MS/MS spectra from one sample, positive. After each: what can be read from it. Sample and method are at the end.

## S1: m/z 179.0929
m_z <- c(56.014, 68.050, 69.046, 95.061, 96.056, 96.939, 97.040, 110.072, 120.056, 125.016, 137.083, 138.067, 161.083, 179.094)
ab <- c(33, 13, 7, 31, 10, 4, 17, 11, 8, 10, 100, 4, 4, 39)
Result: The ion is C8H11N4O+. Class: Azoles. tR 5.3 min.
Annotated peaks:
56.014 C2H2NO+
68.050 C4H6N+
69.046 C3H5N2+
95.061 C5H7N2+
96.056 C4H6N3+
97.040 C4H5N2O+
110.072 C5H8N3+
120.056 C6H6N3+
137.083 C6H9N4+
179.094 C8H11N4O+ (precursor)

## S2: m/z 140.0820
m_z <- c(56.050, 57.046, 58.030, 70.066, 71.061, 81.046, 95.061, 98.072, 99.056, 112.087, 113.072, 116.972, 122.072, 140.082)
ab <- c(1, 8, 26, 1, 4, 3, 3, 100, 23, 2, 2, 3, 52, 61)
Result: The ion is C6H10N3O+. Class: Organonitrogen compounds. tR 5.3 min.
Annotated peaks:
57.046 C2H5N2+
58.030 C2H4NO+
98.072 C4H8N3+
99.056 C4H7N2O+
122.072 C6H8N3+
140.082 C6H10N3O+ (precursor)

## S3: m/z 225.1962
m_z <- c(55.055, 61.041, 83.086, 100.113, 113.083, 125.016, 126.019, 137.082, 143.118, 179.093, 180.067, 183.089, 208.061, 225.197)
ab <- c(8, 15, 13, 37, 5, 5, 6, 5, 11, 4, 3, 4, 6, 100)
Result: Dicyclohexylurea, O=C(NC1CCCCC1)NC1CCCCC1; C13H24N2O, [M+H]+. No standard was run. Class: Organic carbonic acids and derivatives. tR 5.4 min.
Candidates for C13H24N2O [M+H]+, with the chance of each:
Dicyclohexylurea, O=C(NC1CCCCC1)NC1CCCCC1: 0.97
not listed: 0.03
Annotated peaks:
55.055 C4H7+
83.086 C6H11+ (piece *C1CCCCC1)
100.113 C6H14N+ (piece *NC1CCCCC1)
143.118 C7H15N2O+ (piece *NC(=O)NC1CCCCC1)
225.197 C13H25N2O+ (precursor)

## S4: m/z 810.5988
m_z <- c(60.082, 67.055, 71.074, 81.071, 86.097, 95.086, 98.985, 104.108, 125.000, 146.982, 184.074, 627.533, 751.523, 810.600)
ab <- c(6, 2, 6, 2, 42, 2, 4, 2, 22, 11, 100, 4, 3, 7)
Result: Likely formula C46H84NO8P ([M+H]+, ion C46H85NO8P+). Class: Glycerophospholipids. tR 5.4 min.
Annotated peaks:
60.082 C3H10N+
86.097 C5H12N+
125.000 C2H6O4P+
184.074 C5H15NO4P+
810.600 C46H85NO8P+ (precursor)

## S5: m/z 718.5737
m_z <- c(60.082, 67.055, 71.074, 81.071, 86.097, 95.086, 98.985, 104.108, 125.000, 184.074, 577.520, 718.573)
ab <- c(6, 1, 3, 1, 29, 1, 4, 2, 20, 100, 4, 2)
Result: Level 3: PC O-32:1 | C40H80NO7P | [M+H]+. tR 5.4 min.
Annotated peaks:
60.082 C3H10N+
86.097 C5H12N+
125.000 C2H6O4P+
184.074 C5H15NO4P+
577.520 C37H69O4+
718.573 C40H81NO7P+ (precursor)

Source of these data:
Species: Mus musculus
MS platform: Q Exactive Plus
Study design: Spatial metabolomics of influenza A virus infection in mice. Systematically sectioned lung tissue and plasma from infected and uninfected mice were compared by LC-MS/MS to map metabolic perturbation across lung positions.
Latitude and longitude as deposited: 35.19 N, 97.44 W
Method: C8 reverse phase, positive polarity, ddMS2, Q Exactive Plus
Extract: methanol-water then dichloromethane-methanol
Treatment: uninfected control
Material: lung tissue
Health: healthy
Title: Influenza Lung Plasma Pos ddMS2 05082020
